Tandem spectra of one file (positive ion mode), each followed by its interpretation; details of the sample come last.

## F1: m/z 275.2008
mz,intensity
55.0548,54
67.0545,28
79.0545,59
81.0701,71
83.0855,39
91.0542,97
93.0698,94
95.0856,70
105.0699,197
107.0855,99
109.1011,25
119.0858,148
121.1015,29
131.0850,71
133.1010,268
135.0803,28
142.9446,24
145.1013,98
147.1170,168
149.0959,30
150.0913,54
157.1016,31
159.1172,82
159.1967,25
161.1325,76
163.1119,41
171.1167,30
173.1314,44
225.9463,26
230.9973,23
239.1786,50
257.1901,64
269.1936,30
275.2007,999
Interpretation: Ion formula C18H27O2+; adduct and structure open. Class: Fatty Acyls. RT 238 s.

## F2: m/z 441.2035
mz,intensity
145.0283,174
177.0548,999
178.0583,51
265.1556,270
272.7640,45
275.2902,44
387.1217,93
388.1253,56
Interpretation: C24H29N2O6+; most likely C24H28N2O6 as [M+H]+. No structure assigned. Class: Cinnamic acids and derivatives. RT 227 s.
Candidates for C24H28N2O6 [M+H]+, with the chance of each: Diferuloyl putrescine, COc1cc(C=CC(=O)NCCCCNC(=O)C=Cc2ccc(O)c(OC)c2)ccc1O 0.30; COc1cc(C=CC(=O)N(CCCCN)C(=O)C=Cc2ccc(O)c(OC)c2)ccc1O 0.03; COc1cc(C=CC(=O)NCCC(O)CCNC(=O)C=Cc2ccc(O)cc2)ccc1O 0.03; other 0.64

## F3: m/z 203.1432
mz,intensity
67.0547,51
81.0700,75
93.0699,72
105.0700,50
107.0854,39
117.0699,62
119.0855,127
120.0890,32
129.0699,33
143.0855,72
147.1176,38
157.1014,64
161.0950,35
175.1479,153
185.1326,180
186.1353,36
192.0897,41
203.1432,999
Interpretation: Ion formula C14H19O+; adduct and structure open. RT 230 s.

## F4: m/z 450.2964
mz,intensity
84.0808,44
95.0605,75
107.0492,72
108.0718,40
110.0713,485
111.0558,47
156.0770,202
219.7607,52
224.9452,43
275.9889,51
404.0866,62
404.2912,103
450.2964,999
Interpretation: C24H40N3O5+; most likely C24H39N3O5 as [M+H]+. No structure assigned. RT 232 s.

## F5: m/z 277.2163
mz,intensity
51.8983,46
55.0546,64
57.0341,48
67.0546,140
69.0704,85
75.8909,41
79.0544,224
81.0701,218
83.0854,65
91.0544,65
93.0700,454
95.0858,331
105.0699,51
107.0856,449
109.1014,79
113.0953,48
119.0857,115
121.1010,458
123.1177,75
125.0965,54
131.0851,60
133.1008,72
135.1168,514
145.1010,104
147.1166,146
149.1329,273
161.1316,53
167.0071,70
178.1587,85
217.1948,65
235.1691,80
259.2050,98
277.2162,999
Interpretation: Ion formula C18H29O2+; adduct and structure open. Class: Fatty Acyls. RT 225 s.

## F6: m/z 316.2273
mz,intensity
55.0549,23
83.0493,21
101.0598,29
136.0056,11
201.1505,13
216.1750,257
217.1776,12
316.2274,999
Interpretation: Ion formula C20H30NO2+; adduct and structure open. RT 229 s.

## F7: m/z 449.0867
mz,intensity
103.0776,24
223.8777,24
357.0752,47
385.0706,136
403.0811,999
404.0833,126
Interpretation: Ion formula C24H17O9+; adduct and structure open. RT 226 s.

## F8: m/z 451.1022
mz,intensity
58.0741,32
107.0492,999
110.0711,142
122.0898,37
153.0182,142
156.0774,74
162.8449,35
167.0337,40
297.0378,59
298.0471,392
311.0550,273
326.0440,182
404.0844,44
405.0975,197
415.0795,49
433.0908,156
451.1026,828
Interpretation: The ion is best explained as C18H12FN10O4+. RT 224 s.

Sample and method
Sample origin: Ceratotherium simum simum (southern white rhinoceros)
Mass spectrometer: Q Exactive
Sample: setting: zoo; extract: methanol-water (1:1); method: C18 reverse phase, positive ESI, Q Exactive; health: healthy; sex: female; latitude and longitude as deposited: 32.88 N, 117.23 W; material: feces
Dataset: SD Zoo - Rhino fecal samples 2019
